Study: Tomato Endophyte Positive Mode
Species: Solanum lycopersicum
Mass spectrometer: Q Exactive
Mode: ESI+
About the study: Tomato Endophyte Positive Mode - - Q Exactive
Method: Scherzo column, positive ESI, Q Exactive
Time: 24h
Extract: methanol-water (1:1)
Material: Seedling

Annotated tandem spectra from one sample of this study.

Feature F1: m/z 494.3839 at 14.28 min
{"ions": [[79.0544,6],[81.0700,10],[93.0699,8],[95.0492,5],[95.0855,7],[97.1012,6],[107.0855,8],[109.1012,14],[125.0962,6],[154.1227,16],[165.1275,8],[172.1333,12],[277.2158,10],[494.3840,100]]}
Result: Ion formula probably C29H52NO5+.
Peak formulas, by exact mass: 79.0544 = C6H7+ | 81.0700 = C6H9+ | 93.0699 = C7H9+ | 95.0492 = C6H7O+ | 95.0855 = C7H11+ | 97.1012 = C7H13+ | 107.0855 = C8H11+ | 109.1012 = C8H13+ | 125.0962 = C8H13O+ | 154.1227 = C9H16NO+ | 165.1275 = C11H17O+ | 172.1333 = C9H18NO2+ | 277.2158 = C18H29O2+ | 494.3840 = C29H52NO5+ precursor

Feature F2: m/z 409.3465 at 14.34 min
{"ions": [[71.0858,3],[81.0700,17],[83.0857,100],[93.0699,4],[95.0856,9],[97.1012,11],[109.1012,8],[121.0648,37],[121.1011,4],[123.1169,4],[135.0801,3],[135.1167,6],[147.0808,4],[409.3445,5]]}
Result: The ion is C29H45O+. Likely class: Steroids and steroid derivatives.
Peak formulas, by exact mass: 81.0700 = C6H9+ | 83.0857 = C6H11+ | 95.0856 = C7H11+ | 97.1012 = C7H13+ | 109.1012 = C8H13+ | 121.0648 = C8H9O+ | 135.1167 = C10H15+ | 409.3445 = C29H45O+ precursor

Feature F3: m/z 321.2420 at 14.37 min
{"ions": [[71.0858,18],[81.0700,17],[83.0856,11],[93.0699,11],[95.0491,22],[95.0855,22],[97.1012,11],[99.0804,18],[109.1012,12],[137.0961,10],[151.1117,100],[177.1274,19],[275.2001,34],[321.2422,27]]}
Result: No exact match. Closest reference: FA 18:3;O ([M+H]+ 295.2268), shifted by +26.0157 (+C2H2). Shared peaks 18, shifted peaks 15. Ion C20H33O3+, neutral C20H32O3. The scaffold is a hypothesis.
Peak formulas, by exact mass: 71.0858 = C5H11+ | 81.0700 = C6H9+ | 83.0856 = C6H11+ | 93.0699 = C7H9+ | 95.0491 = C6H7O+ | 95.0855 = C7H11+ | 97.1012 = C7H13+ | 99.0804 = C6H11O+ | 109.1012 = C8H13+ | 137.0961 = C9H13O+ | 151.1117 = C10H15O+ | 177.1274 = C12H17O+ | 321.2422 = C20H33O3+ precursor

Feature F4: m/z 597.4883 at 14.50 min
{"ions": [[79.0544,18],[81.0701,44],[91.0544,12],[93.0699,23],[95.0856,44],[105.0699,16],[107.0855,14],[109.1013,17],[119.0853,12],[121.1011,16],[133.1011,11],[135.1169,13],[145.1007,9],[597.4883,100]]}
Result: The ion is C39H65O4+.
Peak formulas, by exact mass: 79.0544 = C6H7+ | 81.0701 = C6H9+ | 91.0544 = C7H7+ | 93.0699 = C7H9+ | 95.0856 = C7H11+ | 105.0699 = C8H9+ | 107.0855 = C8H11+ | 109.1013 = C8H13+ | 119.0853 = C9H11+ | 121.1011 = C9H13+ | 133.1011 = C10H13+ | 135.1169 = C10H15+ | 145.1007 = C11H13+ | 597.4883 = C39H65O4+ precursor

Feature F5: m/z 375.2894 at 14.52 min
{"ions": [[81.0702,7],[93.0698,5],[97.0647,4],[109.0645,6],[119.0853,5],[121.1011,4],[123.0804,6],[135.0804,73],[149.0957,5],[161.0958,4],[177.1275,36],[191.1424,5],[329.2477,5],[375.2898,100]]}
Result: The ion is C24H39O3+.
Peak formulas, by exact mass: 81.0702 = C6H9+ | 93.0698 = C7H9+ | 97.0647 = C6H9O+ | 109.0645 = C7H9O+ | 119.0853 = C9H11+ | 121.1011 = C9H13+ | 123.0804 = C8H11O+ | 135.0804 = C9H11O+ | 149.0957 = C10H13O+ | 161.0958 = C11H13O+ | 177.1275 = C12H17O+ | 191.1424 = C13H19O+ | 329.2477 = C22H33O2+ | 375.2898 = C24H39O3+ precursor

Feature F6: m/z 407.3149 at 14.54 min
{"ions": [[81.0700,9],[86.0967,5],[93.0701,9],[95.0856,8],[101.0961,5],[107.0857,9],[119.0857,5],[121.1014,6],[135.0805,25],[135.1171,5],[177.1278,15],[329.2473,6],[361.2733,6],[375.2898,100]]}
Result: The ion is C25H43O4+.
Peak formulas, by exact mass: 81.0700 = C6H9+ | 93.0701 = C7H9+ | 95.0856 = C7H11+ | 101.0961 = C6H13O+ | 107.0857 = C8H11+ | 119.0857 = C9H11+ | 121.1014 = C9H13+ | 135.0805 = C9H11O+ | 135.1171 = C10H15+ | 177.1278 = C12H17O+ | 329.2473 = C22H33O2+ | 361.2733 = C23H37O3+ | 375.2898 = C24H39O3+

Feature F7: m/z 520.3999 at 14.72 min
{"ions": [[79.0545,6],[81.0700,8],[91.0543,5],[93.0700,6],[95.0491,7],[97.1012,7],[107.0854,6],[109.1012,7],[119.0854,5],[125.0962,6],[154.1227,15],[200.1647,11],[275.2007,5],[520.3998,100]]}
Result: Level 4: C31H54NO5+.
Peak formulas, by exact mass: 79.0545 = C6H7+ | 81.0700 = C6H9+ | 91.0543 = C7H7+ | 93.0700 = C7H9+ | 95.0491 = C6H7O+ | 97.1012 = C7H13+ | 107.0854 = C8H11+ | 109.1012 = C8H13+ | 119.0854 = C9H11+ | 125.0962 = C8H13O+ | 154.1227 = C9H16NO+ | 200.1647 = C11H22NO2+ | 275.2007 = C18H27O2+ | 520.3998 = C31H54NO5+ precursor

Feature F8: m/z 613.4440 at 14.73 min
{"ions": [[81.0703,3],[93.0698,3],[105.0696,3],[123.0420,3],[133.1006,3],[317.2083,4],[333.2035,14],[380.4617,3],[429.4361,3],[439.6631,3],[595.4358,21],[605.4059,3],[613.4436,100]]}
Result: Ion formula probably C36H62NaO6+.
Peak formulas, by exact mass: 81.0703 = C6H9+ | 93.0698 = C7H9+ | 105.0696 = C8H9+ | 123.0420 = C5H8NaO2+ | 133.1006 = C10H13+ | 317.2083 = C18H30NaO3+ | 333.2035 = C18H30NaO4+ | 595.4358 = C36H60NaO5+ | 613.4436 = C36H62NaO6+ precursor

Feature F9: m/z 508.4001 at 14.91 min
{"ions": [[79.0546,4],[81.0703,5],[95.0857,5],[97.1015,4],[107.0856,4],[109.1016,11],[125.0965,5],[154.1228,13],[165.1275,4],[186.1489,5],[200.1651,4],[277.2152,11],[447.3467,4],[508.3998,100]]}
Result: Ion formula probably C30H54NO5+.
Peak formulas, by exact mass: 79.0546 = C6H7+ | 81.0703 = C6H9+ | 95.0857 = C7H11+ | 97.1015 = C7H13+ | 107.0856 = C8H11+ | 109.1016 = C8H13+ | 125.0965 = C8H13O+ | 154.1228 = C9H16NO+ | 165.1275 = C11H17O+ | 186.1489 = C10H20NO2+ | 200.1651 = C11H22NO2+ | 277.2152 = C18H29O2+ | 447.3467 = C28H47O4+ | 508.3998 = C30H54NO5+ precursor

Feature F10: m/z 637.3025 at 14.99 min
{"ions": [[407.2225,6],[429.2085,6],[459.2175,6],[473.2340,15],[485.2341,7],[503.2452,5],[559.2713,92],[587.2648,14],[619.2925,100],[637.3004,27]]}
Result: Ion C37H41N4O6+, likely [M+H]+ of C37H40N4O6; structure open.
Peak formulas, by exact mass: 429.2085 = C29H25N4+ | 503.2452 = C32H31N4O2+ | 559.2713 = C35H35N4O3+ | 587.2648 = C36H35N4O4+ | 619.2925 = C37H39N4O5+ | 637.3004 = C37H41N4O6+ precursor

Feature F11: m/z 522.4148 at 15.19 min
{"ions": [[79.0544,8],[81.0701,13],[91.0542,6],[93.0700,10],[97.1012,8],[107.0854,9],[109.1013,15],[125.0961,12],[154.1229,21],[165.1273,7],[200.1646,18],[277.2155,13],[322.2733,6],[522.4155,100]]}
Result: Ion formula probably C31H56NO5+.
Peak formulas, by exact mass: 79.0544 = C6H7+ | 81.0701 = C6H9+ | 91.0542 = C7H7+ | 93.0700 = C7H9+ | 97.1012 = C7H13+ | 107.0854 = C8H11+ | 109.1013 = C8H13+ | 125.0961 = C8H13O+ | 154.1229 = C9H16NO+ | 165.1273 = C11H17O+ | 200.1646 = C11H22NO2+ | 277.2155 = C18H29O2+ | 322.2733 = C20H36NO2+ | 522.4155 = C31H56NO5+ precursor

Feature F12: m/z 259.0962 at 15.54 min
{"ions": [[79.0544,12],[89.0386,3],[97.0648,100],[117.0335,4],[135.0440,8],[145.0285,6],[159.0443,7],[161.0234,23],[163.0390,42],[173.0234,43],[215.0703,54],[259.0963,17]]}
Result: The ion is C15H15O4+.
Peak formulas, by exact mass: 79.0544 = C6H7+ | 97.0648 = C6H9O+ | 135.0440 = C8H7O2+ | 145.0285 = C9H5O2+ | 159.0443 = C10H7O2+ | 161.0234 = C9H5O3+ | 163.0390 = C9H7O3+ | 215.0703 = C13H11O3+ | 259.0963 = C15H15O4+ precursor

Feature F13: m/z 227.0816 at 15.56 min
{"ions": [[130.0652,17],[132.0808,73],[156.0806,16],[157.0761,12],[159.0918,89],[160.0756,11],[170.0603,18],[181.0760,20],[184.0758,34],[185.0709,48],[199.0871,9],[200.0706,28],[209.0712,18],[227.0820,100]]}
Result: Precursor ion composition C13H11N2O2+; no structure assigned.
Peak formulas, by exact mass: 130.0652 = C9H8N+ | 156.0806 = C11H10N+ | 157.0761 = C10H9N2+ | 160.0756 = C10H10NO+ | 170.0603 = C11H8NO+ | 181.0760 = C12H9N2+ | 184.0758 = C12H10NO+ | 185.0709 = C11H9N2O+ | 199.0871 = C12H11N2O+ | 200.0706 = C12H10NO2+ | 209.0712 = C13H9N2O+ | 227.0820 = C13H11N2O2+ precursor
